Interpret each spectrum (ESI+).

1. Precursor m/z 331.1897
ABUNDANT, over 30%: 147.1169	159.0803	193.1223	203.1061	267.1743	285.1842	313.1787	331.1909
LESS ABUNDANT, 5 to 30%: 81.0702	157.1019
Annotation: The ion is C20H27O4+. It comes off at 4.6 min.
Peaks: 81.0702 C6H9+; 147.1169 C11H15+; 157.1019 C12H13+; 159.0803 C11H11O+; 193.1223 C12H17O2+; 203.1061 C13H15O2+; 267.1743 C19H23O+ (CH2O2 + H2O lost); 285.1842 C19H25O2+ (CH2O2 lost); 313.1787 C20H25O3+ (H2O lost); 331.1909 C20H27O4+ precursor

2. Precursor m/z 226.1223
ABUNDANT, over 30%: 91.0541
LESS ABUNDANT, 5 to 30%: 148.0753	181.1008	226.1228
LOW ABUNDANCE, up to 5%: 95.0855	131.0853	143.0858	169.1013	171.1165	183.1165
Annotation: The ion is C15H16NO+. It comes off at 5.1 min.
Peaks: 91.0541 C7H7+; 131.0853 C10H11+ (C5H5NO lost); 143.0858 C11H11+ (C4H5NO lost); 148.0753 C9H10NO+ (C6H6 lost); 169.1013 C13H13+ (C2H3NO lost); 181.1008 C14H13+ (CH3NO lost); 226.1228 C15H16NO+ precursor

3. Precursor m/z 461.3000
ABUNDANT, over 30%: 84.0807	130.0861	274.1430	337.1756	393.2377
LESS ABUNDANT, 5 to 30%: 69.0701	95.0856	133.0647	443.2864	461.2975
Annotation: Likely formula C26H40N2O5 ([M+H]+, ion C26H41N2O5+). It comes off at 4.7 min.
Peaks: 69.0701 C5H9+; 84.0807 C5H10N+; 95.0856 C7H11+; 130.0861 C6H12NO2+; 133.0647 C9H9O+; 274.1430 C16H20NO3+; 337.1756 C17H25N2O5+; 393.2377 C21H33N2O5+ (C5H8 lost); 461.2975 C26H41N2O5+ precursor

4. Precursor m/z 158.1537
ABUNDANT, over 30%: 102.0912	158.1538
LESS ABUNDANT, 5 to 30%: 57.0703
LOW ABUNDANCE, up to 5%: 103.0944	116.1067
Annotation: Likely formula C9H19NO ([M+H]+, ion C9H20NO+). It comes off at 4.6 min.
Peaks: 57.0703 C4H9+; 102.0912 C5H12NO+ (C4H8 lost); 158.1538 C9H20NO+ precursor

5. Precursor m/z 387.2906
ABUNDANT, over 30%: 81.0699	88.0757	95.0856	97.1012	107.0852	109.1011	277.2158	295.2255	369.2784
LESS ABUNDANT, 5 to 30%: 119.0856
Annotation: The ion is C25H39O3+. It comes off at 4.6 min.
Peaks: 81.0699 C6H9+; 95.0856 C7H11+; 97.1012 C7H13+; 107.0852 C8H11+; 109.1011 C8H13+; 119.0856 C9H11+; 277.2158 C18H29O2+; 295.2255 C18H31O3+ (C7H8 lost); 369.2784 C25H37O2+ (H2O lost)

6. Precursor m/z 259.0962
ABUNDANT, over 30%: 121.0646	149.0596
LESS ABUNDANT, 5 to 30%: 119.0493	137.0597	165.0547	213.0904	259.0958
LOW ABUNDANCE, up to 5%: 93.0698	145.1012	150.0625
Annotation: The ion is C15H15O4+. It comes off at 4.4 min.
Peaks: 93.0698 C7H9+; 119.0493 C8H7O+; 121.0646 C8H9O+; 137.0597 C8H9O2+; 149.0596 C9H9O2+; 165.0547 C9H9O3+ (C6H6O lost); 213.0904 C14H13O2+ (CH2O2 lost); 259.0958 C15H15O4+ precursor

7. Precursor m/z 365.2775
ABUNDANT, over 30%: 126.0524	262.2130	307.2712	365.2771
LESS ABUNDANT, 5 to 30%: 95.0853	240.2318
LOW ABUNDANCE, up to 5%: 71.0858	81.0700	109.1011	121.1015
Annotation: Lauramidopropyl betaine, CCCCCCCCCCCC(=O)NCCC[N+](C)(C)CC(=O)[O-] or a close isomer (C19H38N2O3, [M+Na]+). It comes off at 4.9 min.
Chance of each structure for C19H38N2O3 [M+Na]+: 0.91 Lauramidopropyl betaine, CCCCCCCCCCCC(=O)NCCC[N+](C)(C)CC(=O)[O-]; 0.09 other
Peaks: 71.0858 C5H11+; 81.0700 C6H9+; 95.0853 C7H11+; 109.1011 C8H13+; 121.1015 C9H13+; 126.0524 C4H9NNaO2+; 240.2318 C15H30NO+; 262.2130 C15H29NNaO+; 307.2712 C17H36N2NaO+ (C2H2O2 lost); 365.2771 C19H38N2NaO3+ precursor

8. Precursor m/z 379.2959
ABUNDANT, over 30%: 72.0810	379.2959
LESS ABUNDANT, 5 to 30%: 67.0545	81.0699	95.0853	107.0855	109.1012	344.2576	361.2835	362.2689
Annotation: Likely formula C22H38N2O3 ([M+H]+, ion C22H39N2O3+). It comes off at 4.5 min.
Peaks: 67.0545 C5H7+; 72.0810 C4H10N+; 81.0699 C6H9+; 95.0853 C7H11+; 107.0855 C8H11+; 109.1012 C8H13+; 344.2576 C22H34NO2+ (H2O + NH3 lost); 361.2835 C22H37N2O2+ (H2O lost); 362.2689 C22H36NO3+ (NH3 lost); 379.2959 C22H39N2O3+ precursor

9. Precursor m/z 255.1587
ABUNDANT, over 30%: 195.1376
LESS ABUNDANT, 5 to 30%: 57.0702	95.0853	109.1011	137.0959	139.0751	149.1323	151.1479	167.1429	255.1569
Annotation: The ion is C14H23O4+. It comes off at 4.8 min.
Peaks: 57.0702 C4H9+; 95.0853 C7H11+; 109.1011 C8H13+; 137.0959 C9H13O+; 139.0751 C8H11O2+; 149.1323 C11H17+; 151.1479 C11H19+; 167.1429 C11H19O+ (C3H4O3 lost); 195.1376 C12H19O2+ (C2H4O2 lost); 255.1569 C14H23O4+ precursor

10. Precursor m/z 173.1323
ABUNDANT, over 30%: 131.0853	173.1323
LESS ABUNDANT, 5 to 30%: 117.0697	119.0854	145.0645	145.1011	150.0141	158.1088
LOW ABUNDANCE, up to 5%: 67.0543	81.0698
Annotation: The ion is C13H17+. It comes off at 4.5 min.
Chance of each structure: 0.05 4,6,7-trimethyl-1,2,3,4-tetrahydronaphthalen-1-ol, Cc1cc2c(cc1C)C(O)CCC2C as [M+H-H2O]+; 0.04 2,2,4,7-tetramethyl-1,3-dihydroinden-1-ol, Cc1ccc(C)c2c1CC(C)(C)C2O as [M+H-H2O]+; 0.03 1,1,6-Trimethyl-1,2-dihydronaphthalene, Cc1ccc2c(c1)C=CCC2(C)C as [M+H]+; 0.88 other
Peaks: 67.0543 C5H7+; 81.0698 C6H9+ (C7H8 lost); 117.0697 C9H9+ (C4H8 lost); 119.0854 C9H11+ (C4H6 lost); 131.0853 C10H11+ (C3H6 lost); 145.1011 C11H13+ (C2H4 lost); 158.1088 C12H14+•; 173.1323 C13H17+ precursor

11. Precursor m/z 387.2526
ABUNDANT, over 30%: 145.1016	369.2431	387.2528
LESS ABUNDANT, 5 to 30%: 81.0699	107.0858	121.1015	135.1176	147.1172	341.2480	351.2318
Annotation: The ion is C24H35O4+. It comes off at 4.8 min.
Peaks: 81.0699 C6H9+; 107.0858 C8H11+; 121.1015 C9H13+; 135.1176 C10H15+; 145.1016 C11H13+; 147.1172 C11H15+; 341.2480 C23H33O2+ (CH2O2 lost); 351.2318 C24H31O2+ (2 H2O lost); 369.2431 C24H33O3+ (H2O lost); 387.2528 C24H35O4+ precursor

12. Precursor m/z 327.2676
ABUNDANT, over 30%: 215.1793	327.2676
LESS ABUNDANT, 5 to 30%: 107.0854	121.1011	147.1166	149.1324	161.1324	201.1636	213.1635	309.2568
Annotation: The ion is C23H35O+. It comes off at 5.1 min.
Peaks: 107.0854 C8H11+; 121.1011 C9H13+; 147.1166 C11H15+; 149.1324 C11H17+; 161.1324 C12H17+; 201.1636 C15H21+; 213.1635 C16H21+; 215.1793 C16H23+; 309.2568 C23H33+ (H2O lost); 327.2676 C23H35O+ precursor

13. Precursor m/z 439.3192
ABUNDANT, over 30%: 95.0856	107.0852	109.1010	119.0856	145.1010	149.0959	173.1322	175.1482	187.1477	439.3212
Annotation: The ion is C29H43O3+. It comes off at 4.9 min.
Peaks: 95.0856 C7H11+; 107.0852 C8H11+; 109.1010 C8H13+; 119.0856 C9H11+; 145.1010 C11H13+; 149.0959 C10H13O+; 173.1322 C13H17+; 175.1482 C13H19+; 187.1477 C14H19+; 439.3212 C29H43O3+ precursor

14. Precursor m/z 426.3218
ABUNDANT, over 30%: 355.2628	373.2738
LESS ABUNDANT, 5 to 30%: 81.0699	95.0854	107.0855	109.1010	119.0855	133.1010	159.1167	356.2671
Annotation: Level 3: C24H40O5 | [M+NH4]+ | cholic acid or isomer | CC(CCC(=O)O)C1CCC2C3C(O)CC4CC(O)CCC4(C)C3CC(O)C12C. It comes off at 4.7 min.
Peaks: 81.0699 C6H9+; 95.0854 C7H11+; 107.0855 C8H11+; 109.1010 C8H13+; 119.0855 C9H11+; 133.1010 C10H13+; 159.1167 C12H15+; 355.2628 C24H35O2+ (H9NO3 lost); 373.2738 C24H37O3+ (2 H2O + NH3 lost)

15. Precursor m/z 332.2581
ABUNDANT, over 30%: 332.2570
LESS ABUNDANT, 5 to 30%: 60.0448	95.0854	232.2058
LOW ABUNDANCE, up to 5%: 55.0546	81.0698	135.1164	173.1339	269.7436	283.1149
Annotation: The ion is C21H34NO2+. It comes off at 4.8 min.
Chance of each structure for C21H33NO2 [M+H]+: 0.13 CC(=O)NC1CCC2(C)C(CCC3C4CCC(=O)C4(C)CCC32)C1; 0.87 other
Peaks: 55.0546 C4H7+; 60.0448 C2H6NO+; 81.0698 C6H9+; 95.0854 C7H11+; 135.1164 C10H15+; 232.2058 C16H26N+; 332.2570 C21H34NO2+ precursor

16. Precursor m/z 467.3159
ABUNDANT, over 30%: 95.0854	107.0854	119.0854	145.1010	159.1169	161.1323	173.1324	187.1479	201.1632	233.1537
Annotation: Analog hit: Asiatic Acid | CC1CCC2(C(=O)O)CCC3(C)C(=CCC4C5(C)CC(O)C(O)C(C)(CO)C5CCC43C)C2C1C | [M+H-H2O]+ | delta -4.0313 | -H4. Ion formula C30H43O4+. The link is tentative. It comes off at 5.0 min.
Peaks: 95.0854 C7H11+; 107.0854 C8H11+; 119.0854 C9H11+; 145.1010 C11H13+; 159.1169 C12H15+; 161.1323 C12H17+; 173.1324 C13H17+; 187.1479 C14H19+; 201.1632 C15H21+

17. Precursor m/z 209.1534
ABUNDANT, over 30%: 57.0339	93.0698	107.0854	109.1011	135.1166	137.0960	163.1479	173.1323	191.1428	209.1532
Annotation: The ion is C13H21O2+. It comes off at 4.7 min.
Peaks: 57.0339 C3H5O+; 93.0698 C7H9+; 107.0854 C8H11+; 109.1011 C8H13+; 135.1166 C10H15+ (C3H6O2 lost); 137.0960 C9H13O+ (C4H8O lost); 163.1479 C12H19+ (CH2O2 lost); 173.1323 C13H17+ (2 H2O lost); 191.1428 C13H19O+ (H2O lost); 209.1532 C13H21O2+ precursor

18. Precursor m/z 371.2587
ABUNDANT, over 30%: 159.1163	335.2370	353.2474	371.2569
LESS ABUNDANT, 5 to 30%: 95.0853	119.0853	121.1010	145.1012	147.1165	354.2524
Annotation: Level 3: related to the [M+H-H2O]+ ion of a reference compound, CC(CCC(=O)O)C1CCC2C3C(O)CC4CC(=O)CCC4(C)C3CCC12C, with -H2 (-2.0157 Da). That gives C24H35O3+. The formula is firmer than the structure. It comes off at 4.8 min.
Peaks: 95.0853 C7H11+; 119.0853 C9H11+; 121.1010 C9H13+; 145.1012 C11H13+; 147.1165 C11H15+; 159.1163 C12H15+; 335.2370 C24H31O+ (2 H2O lost); 353.2474 C24H33O2+ (H2O lost); 371.2569 C24H35O3+ precursor

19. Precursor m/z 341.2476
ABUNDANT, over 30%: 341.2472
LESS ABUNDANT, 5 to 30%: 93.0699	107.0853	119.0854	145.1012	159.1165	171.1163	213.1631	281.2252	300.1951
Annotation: Likely formula C23H36O4 ([M+H-2H2O]+, ion C23H33O2+). It comes off at 4.6 min.
Chance of each structure for C23H36O4 [M+H-2H2O]+: 0.08 CC(CC(=O)O)C1CCC2C3C=CC4CC(O)CCC4(C)C3CC(O)C12C; 0.03 CC(CC(=O)O)C1C=CC2C3C(O)CC4CC(O)CCC4(C)C3CCC12C (in silico); 0.89 other
Peaks: 93.0699 C7H9+; 107.0853 C8H11+; 119.0854 C9H11+; 145.1012 C11H13+; 159.1165 C12H15+; 171.1163 C13H15+; 213.1631 C16H21+; 281.2252 C21H29+ (C2H4O2 lost); 341.2472 C23H33O2+ precursor

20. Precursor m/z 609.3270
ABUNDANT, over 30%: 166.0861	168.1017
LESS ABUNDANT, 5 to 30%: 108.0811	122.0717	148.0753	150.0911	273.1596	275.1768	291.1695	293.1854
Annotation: The ion is C33H45N4O7+. Likely class: Tetrapyrroles and derivatives. It comes off at 4.5 min.
Peaks: 108.0811 C7H10N+; 122.0717 C6H8N3+; 148.0753 C9H10NO+; 150.0911 C9H12NO+; 166.0861 C9H12NO2+; 168.1017 C9H14NO2+; 273.1596 C16H21N2O2+; 291.1695 C16H23N2O3+; 293.1854 C16H25N2O3+

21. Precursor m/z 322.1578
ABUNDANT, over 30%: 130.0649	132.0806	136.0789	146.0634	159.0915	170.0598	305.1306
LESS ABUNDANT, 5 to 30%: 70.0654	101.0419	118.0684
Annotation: Best formula C16H23N3O2S as [M+H]+; not identified further. It comes off at 4.9 min.
Peaks: 70.0654 C4H8N+; 101.0419 C5H9S+; 118.0684 C5H12NS+; 130.0649 C9H8N+; 132.0806 C9H10N+; 136.0789 C5H14NOS+; 146.0634 C6H12NOS+; 159.0915 C10H11N2+; 170.0598 C11H8NO+; 305.1306 C16H21N2O2S+ (NH3 lost)

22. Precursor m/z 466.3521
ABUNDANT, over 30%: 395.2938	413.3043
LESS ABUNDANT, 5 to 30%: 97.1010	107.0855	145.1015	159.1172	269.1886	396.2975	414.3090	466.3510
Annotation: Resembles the [M+NH4]+ spectrum of trihydroxycholestanoic acid (CC(CCCC(C)C1CCC2C3C(O)CC4CC(O)CCC4(C)C3CC(O)C12C)C(=O)O, m/z 468.3684); the precursor differs by -H2. Formula C27H44O5, [M+NH4]+. Most simply two fewer hydrogens (one more ring or double bond), position undetermined. The scaffold is a hypothesis. It comes off at 4.9 min.
Peaks: 97.1010 C7H13+; 107.0855 C8H11+; 145.1015 C11H13+; 159.1172 C12H15+; 395.2938 C27H39O2+ (H9NO3 lost); 413.3043 C27H41O3+ (2 H2O + NH3 lost); 466.3510 C27H48NO5+ precursor

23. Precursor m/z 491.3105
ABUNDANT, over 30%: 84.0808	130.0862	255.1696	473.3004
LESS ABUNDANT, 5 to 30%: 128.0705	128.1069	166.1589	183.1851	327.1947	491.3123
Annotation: Ion formula probably C27H43N2O6+. It comes off at 4.6 min.
Peaks: 84.0808 C5H10N+; 128.0705 C6H10NO2+; 128.1069 C7H14NO+; 130.0862 C6H12NO2+; 166.1589 C11H20N+; 183.1851 C11H23N2+; 255.1696 C13H23N2O3+; 327.1947 C21H27O3+; 473.3004 C27H41N2O5+ (H2O lost); 491.3123 C27H43N2O6+ precursor

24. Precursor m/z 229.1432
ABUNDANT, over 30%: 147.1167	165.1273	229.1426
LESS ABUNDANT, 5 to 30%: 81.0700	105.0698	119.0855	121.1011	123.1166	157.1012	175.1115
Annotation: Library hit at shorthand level: FA 12:2;O2 | C12H20O4 | [M+H]+. Only the carbons, unsaturation and extra oxygens of the chain are known. It comes off at 5.0 min.
Peaks: 81.0700 C6H9+; 105.0698 C8H9+; 119.0855 C9H11+; 121.1011 C9H13+; 123.1166 C9H15+; 147.1167 C11H15+ (CH6O4 lost); 157.1012 C12H13+ (H8O4 lost); 165.1273 C11H17O+ (CH2O2 + H2O lost); 175.1115 C12H15O+ (3 H2O lost); 229.1426 C12H21O4+ precursor

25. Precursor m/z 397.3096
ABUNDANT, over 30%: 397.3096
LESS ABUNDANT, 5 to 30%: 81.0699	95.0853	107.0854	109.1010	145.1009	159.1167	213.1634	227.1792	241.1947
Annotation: The ion is C27H41O2+. It comes off at 5.0 min.
Peaks: 81.0699 C6H9+; 95.0853 C7H11+; 107.0854 C8H11+; 109.1010 C8H13+; 145.1009 C11H13+; 159.1167 C12H15+; 213.1634 C16H21+; 227.1792 C17H23+; 241.1947 C18H25+; 397.3096 C27H41O2+ precursor

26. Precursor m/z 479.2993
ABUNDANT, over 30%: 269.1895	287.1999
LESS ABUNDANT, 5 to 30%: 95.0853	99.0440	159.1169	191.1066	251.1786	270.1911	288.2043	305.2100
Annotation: The ion is C27H43O7+. It comes off at 4.7 min.
Peaks: 95.0853 C7H11+; 99.0440 C5H7O2+; 159.1169 C12H15+; 191.1066 C12H15O2+; 251.1786 C19H23+; 269.1895 C19H25O+; 287.1999 C19H27O2+; 305.2100 C19H29O3+

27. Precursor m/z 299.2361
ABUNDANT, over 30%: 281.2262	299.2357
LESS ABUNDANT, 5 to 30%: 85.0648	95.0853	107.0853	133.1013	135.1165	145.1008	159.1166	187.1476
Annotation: The ion is C21H31O+. Likely class: Steroids and steroid derivatives. It comes off at 4.8 min.
Peaks: 85.0648 C5H9O+; 95.0853 C7H11+; 107.0853 C8H11+; 133.1013 C10H13+; 135.1165 C10H15+; 145.1008 C11H13+; 159.1166 C12H15+; 187.1476 C14H19+; 281.2262 C21H29+ (H2O lost); 299.2357 C21H31O+ precursor

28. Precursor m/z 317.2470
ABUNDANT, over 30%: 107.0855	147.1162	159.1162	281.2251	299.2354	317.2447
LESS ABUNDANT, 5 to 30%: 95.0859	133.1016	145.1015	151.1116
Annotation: C21H32O2, [M+H]+: pregnenolone or an isomer (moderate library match). CC(=O)C1CCC2C3CC=C4CC(O)CCC4(C)C3CCC12C. It comes off at 4.8 min.
Peaks: 95.0859 C7H11+; 107.0855 C8H11+; 133.1016 C10H13+; 145.1015 C11H13+; 147.1162 C11H15+; 151.1116 C10H15O+; 159.1162 C12H15+; 281.2251 C21H29+ (2 H2O lost); 299.2354 C21H31O+ (H2O lost); 317.2447 C21H33O2+ precursor

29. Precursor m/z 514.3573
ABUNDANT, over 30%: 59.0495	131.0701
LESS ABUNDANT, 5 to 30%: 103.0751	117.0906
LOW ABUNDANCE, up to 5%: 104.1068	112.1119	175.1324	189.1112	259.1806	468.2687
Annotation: Likely formula C24H48O10 ([M+NH4]+, ion C24H52NO10+). It comes off at 4.6 min.
Chance of each structure for C24H48O10 [M+NH4]+: 0.16 CC(O)COC(C)COC(C)COC(C)COC(C)COC(C)COC(C)COC(C)C(=O)O (in silico); 0.08 CC(O)COC(C)COC(C)COC(C)C(=O)OC(C)COC(C)COC(C)COC(C)CO; 0.04 CC(O)COC(C)COC(C)COC(C)COC(C)COC(C)COC(C)COCCC(=O)O; 0.72 other
Peaks: 59.0495 C3H7O+; 103.0751 C5H11O2+; 117.0906 C6H13O2+; 131.0701 C6H11O3+; 189.1112 C9H17O4+

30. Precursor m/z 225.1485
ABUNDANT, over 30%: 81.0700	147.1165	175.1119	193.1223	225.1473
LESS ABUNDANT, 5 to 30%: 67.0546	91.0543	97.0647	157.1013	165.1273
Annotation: Likely formula C13H20O3 ([M+H]+, ion C13H21O3+). It comes off at 4.8 min.
Chance of each structure for C13H20O3 [M+H]+: 0.06 Methyl jasmonate, CCC=CCC1C(=O)CCC1CC(=O)OC; 0.06 methyl 7-(5-oxocyclopenten-1-yl)heptanoate, COC(=O)CCCCCCC1=CCCC1=O; 0.88 other
Peaks: 67.0546 C5H7+; 81.0700 C6H9+; 91.0543 C7H7+; 97.0647 C6H9O+; 147.1165 C11H15+ (C2H6O3 lost); 157.1013 C12H13+ (CH8O3 lost); 165.1273 C11H17O+ (C2H4O2 lost); 175.1119 C12H15O+ (CH6O2 lost); 193.1223 C12H17O2+ (CH4O lost); 225.1473 C13H21O3+ precursor

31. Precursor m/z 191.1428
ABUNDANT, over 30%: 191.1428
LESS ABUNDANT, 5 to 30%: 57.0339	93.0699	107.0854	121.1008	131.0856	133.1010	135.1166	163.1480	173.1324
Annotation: The ion is C13H19O+. It comes off at 4.7 min.
Peaks: 57.0339 C3H5O+; 93.0699 C7H9+ (C6H10O lost); 107.0854 C8H11+ (C5H8O lost); 121.1008 C9H13+ (C4H6O lost); 131.0856 C10H11+ (C3H8O lost); 133.1010 C10H13+ (C3H6O lost); 135.1166 C10H15+ (C3H4O lost); 163.1480 C12H19+ (CO lost); 173.1324 C13H17+ (H2O lost); 191.1428 C13H19O+ precursor

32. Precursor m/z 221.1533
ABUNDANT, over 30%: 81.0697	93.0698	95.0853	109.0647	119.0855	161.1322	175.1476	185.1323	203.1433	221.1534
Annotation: The ion is C14H21O2+. It comes off at 4.9 min.
Peaks: 81.0697 C6H9+; 93.0698 C7H9+; 95.0853 C7H11+; 109.0647 C7H9O+; 119.0855 C9H11+; 161.1322 C12H17+ (C2H4O2 lost); 175.1476 C13H19+ (CH2O2 lost); 185.1323 C14H17+ (2 H2O lost); 203.1433 C14H19O+ (H2O lost); 221.1534 C14H21O2+ precursor

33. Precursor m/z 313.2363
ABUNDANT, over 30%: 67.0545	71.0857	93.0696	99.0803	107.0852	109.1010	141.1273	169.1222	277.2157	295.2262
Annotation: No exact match. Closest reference: FA 18:1;O2 ([M+H-H2O]+ 297.2424), shifted by +15.9949 (+O). Ion formula C18H33O4+. The formula is firmer than the structure. It comes off at 4.8 min.
Peaks: 67.0545 C5H7+; 71.0857 C5H11+; 93.0696 C7H9+; 99.0803 C6H11O+; 107.0852 C8H11+; 109.1010 C8H13+; 169.1222 C10H17O2+; 277.2157 C18H29O2+ (2 H2O lost); 295.2262 C18H31O3+ (H2O lost)

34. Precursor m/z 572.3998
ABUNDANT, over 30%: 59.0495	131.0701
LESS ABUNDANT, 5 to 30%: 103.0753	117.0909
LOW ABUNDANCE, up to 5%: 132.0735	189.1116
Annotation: Likely formula C27H54O11 ([M+NH4]+, ion C27H58NO11+). It comes off at 5.0 min.
Chance of each structure for C27H54O11 [M+NH4]+: 0.10 CC(O)COC(C)COC(C)COC(C)COC(C)COC(C)COC(C)COC(C)COC(C)C(=O)O (in silico); 0.08 CC(O)COC(C)COC(C)COC(C)C(=O)OC(C)COC(C)COC(C)COC(C)COC(C)CO; 0.07 CC(O)COC(C)COC(C)COC(C)COC(C)COC(C)COC(C)COC(C)COCCC(=O)O; 0.75 other
Peaks: 59.0495 C3H7O+; 103.0753 C5H11O2+; 117.0909 C6H13O2+; 131.0701 C6H11O3+

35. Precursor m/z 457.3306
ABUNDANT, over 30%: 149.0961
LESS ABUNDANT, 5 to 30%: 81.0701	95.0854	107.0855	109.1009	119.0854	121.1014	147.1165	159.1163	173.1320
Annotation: The ion is C29H45O4+. It comes off at 4.9 min.
Peaks: 81.0701 C6H9+; 95.0854 C7H11+; 107.0855 C8H11+; 109.1009 C8H13+; 119.0854 C9H11+; 121.1014 C9H13+; 147.1165 C11H15+; 149.0961 C10H13O+; 159.1163 C12H15+; 173.1320 C13H17+

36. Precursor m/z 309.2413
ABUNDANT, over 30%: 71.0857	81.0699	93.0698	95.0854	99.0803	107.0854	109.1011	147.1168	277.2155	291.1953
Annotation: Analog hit: FA 18:3;O | [M+H]+ | delta +14.0157 | +CH2. Formula C19H32O3, [M+H]+. Probably one more CH2 (methylated form or homolog); the site is not known. The scaffold is a hypothesis. It comes off at 5.1 min.
Peaks: 71.0857 C5H11+; 81.0699 C6H9+; 93.0698 C7H9+; 95.0854 C7H11+; 99.0803 C6H11O+; 107.0854 C8H11+; 109.1011 C8H13+; 147.1168 C11H15+; 277.2155 C18H29O2+ (CH4O lost)

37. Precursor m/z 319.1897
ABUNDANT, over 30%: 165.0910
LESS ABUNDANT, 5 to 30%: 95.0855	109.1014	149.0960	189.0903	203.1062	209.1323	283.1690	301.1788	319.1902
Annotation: Likely formula C19H26O4 ([M+H]+, ion C19H27O4+). It comes off at 4.9 min.
Chance of each structure for C19H26O4 [M+H]+: 0.12 Cc1c(C)c2c(c(C)c1O)C=CC(C)(CCCC(C)C(=O)O)O2 (in silico); 0.88 other
Peaks: 95.0855 C7H11+; 109.1014 C8H13+; 149.0960 C10H13O+; 165.0910 C10H13O2+; 189.0903 C12H13O2+; 203.1062 C13H15O2+; 209.1323 C16H17+; 283.1690 C19H23O2+ (2 H2O lost); 301.1788 C19H25O3+ (H2O lost); 319.1902 C19H27O4+ precursor

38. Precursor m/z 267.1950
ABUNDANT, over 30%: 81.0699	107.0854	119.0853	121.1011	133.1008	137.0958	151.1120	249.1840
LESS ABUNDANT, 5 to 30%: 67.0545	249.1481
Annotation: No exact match. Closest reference: FA 18:2;O3 ([M+H-2H2O]+ 293.2111), shifted by -26.0157 (-C2H2). That gives C16H27O3+. The link is tentative. It comes off at 4.5 min.
Peaks: 67.0545 C5H7+; 81.0699 C6H9+; 107.0854 C8H11+; 119.0853 C9H11+; 121.1011 C9H13+; 133.1008 C10H13+; 137.0958 C9H13O+; 151.1120 C10H15O+; 249.1840 C16H25O2+ (H2O lost)

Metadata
Source: Mus musculus
MS platform: Q Exactive
Sample metadata: treatment: MV; time: surgery; method: C18 reverse phase, positive mode, Q Exactive; strain: C57BL/6N; extract: methanol-water (1:1); latitude and longitude as deposited: 42.06 N, 87.67 W; sleep: ad libitum; material: stool
Data set: ONR Primary - Stool
Repository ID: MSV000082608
